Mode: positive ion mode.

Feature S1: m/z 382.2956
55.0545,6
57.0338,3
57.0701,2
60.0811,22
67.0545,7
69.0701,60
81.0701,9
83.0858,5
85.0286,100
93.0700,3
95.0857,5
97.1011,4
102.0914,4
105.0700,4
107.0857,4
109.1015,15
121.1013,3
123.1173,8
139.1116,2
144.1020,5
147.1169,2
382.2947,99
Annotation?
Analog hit: CAR 18:2 | [M+H]+ | delta -42.0470 | -C3H6. Ion C22H40NO4+, neutral C22H39NO4. Likely change: C3H6 fewer (shorter chain). The link is tentative. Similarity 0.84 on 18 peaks. RT 6.1 min.
Peak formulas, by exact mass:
  m/z 382.2947 C22H40NO4+ precursor
  m/z 147.1169 C11H15+
  m/z 144.1020 C7H14NO2+
  m/z 123.1173 C9H15+
  m/z 121.1013 C9H13+
  m/z 109.1015 C8H13+
  m/z 105.0700 C8H9+
  m/z 97.1011 C7H13+
  m/z 95.0857 C7H11+
  m/z 85.0286 C4H5O2+
  m/z 83.0858 C6H11+
  m/z 81.0701 C6H9+
  m/z 69.0701 C5H9+
  m/z 67.0545 C5H7+
  m/z 60.0811 C3H10N+
  m/z 57.0701 C4H9+
  m/z 57.0338 C3H5O+
  m/z 55.0545 C4H7+

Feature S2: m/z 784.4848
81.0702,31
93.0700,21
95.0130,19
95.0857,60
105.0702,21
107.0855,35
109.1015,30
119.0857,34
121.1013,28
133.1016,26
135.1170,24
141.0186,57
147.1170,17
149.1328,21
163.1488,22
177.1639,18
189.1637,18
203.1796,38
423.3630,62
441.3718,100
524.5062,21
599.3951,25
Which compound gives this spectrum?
Ion formula C41H70NO13+; adduct and structure open. Class: Prenol lipids. Estimated probability 0.97. RT 6.1 min.
Peak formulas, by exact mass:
  m/z 524.5062 C33H66NO3+
  m/z 441.3718 C30H49O2+
  m/z 423.3630 C30H47O+
  m/z 203.1796 C15H23+
  m/z 189.1637 C14H21+
  m/z 177.1639 C13H21+
  m/z 163.1488 C12H19+
  m/z 149.1328 C11H17+
  m/z 147.1170 C11H15+
  m/z 141.0186 C6H5O4+
  m/z 135.1170 C10H15+
  m/z 133.1016 C10H13+
  m/z 121.1013 C9H13+
  m/z 119.0857 C9H11+
  m/z 109.1015 C8H13+
  m/z 107.0855 C8H11+
  m/z 105.0702 C8H9+
  m/z 95.0857 C7H11+
  m/z 95.0130 C5H3O2+
  m/z 93.0700 C7H9+
  m/z 81.0702 C6H9+

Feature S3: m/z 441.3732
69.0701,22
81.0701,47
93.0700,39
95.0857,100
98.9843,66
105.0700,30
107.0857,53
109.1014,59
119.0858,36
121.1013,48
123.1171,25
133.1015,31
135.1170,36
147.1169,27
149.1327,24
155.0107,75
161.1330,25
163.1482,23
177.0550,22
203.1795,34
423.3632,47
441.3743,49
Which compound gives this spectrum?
Ion formula C30H49O2+; adduct and structure open. Class: Prenol lipids. Estimated probability 0.99. RT 6.1 min.
Peak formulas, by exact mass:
  m/z 441.3743 C30H49O2+ precursor
  m/z 423.3632 C30H47O+ loss of H2O
  m/z 203.1795 C15H23+
  m/z 163.1482 C12H19+
  m/z 161.1330 C12H17+
  m/z 149.1327 C11H17+
  m/z 147.1169 C11H15+
  m/z 135.1170 C10H15+
  m/z 133.1015 C10H13+
  m/z 123.1171 C9H15+
  m/z 121.1013 C9H13+
  m/z 119.0858 C9H11+
  m/z 109.1014 C8H13+
  m/z 107.0857 C8H11+
  m/z 105.0700 C8H9+
  m/z 95.0857 C7H11+
  m/z 93.0700 C7H9+
  m/z 81.0701 C6H9+
  m/z 69.0701 C5H9+

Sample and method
Organism: Mus musculus
Instrument: Q Exactive
Method: Q Exactive
Strain: C57BL/6J
Material: feces
Project: Hyperglycemic Gut Antibiotic Resilience
Keywords: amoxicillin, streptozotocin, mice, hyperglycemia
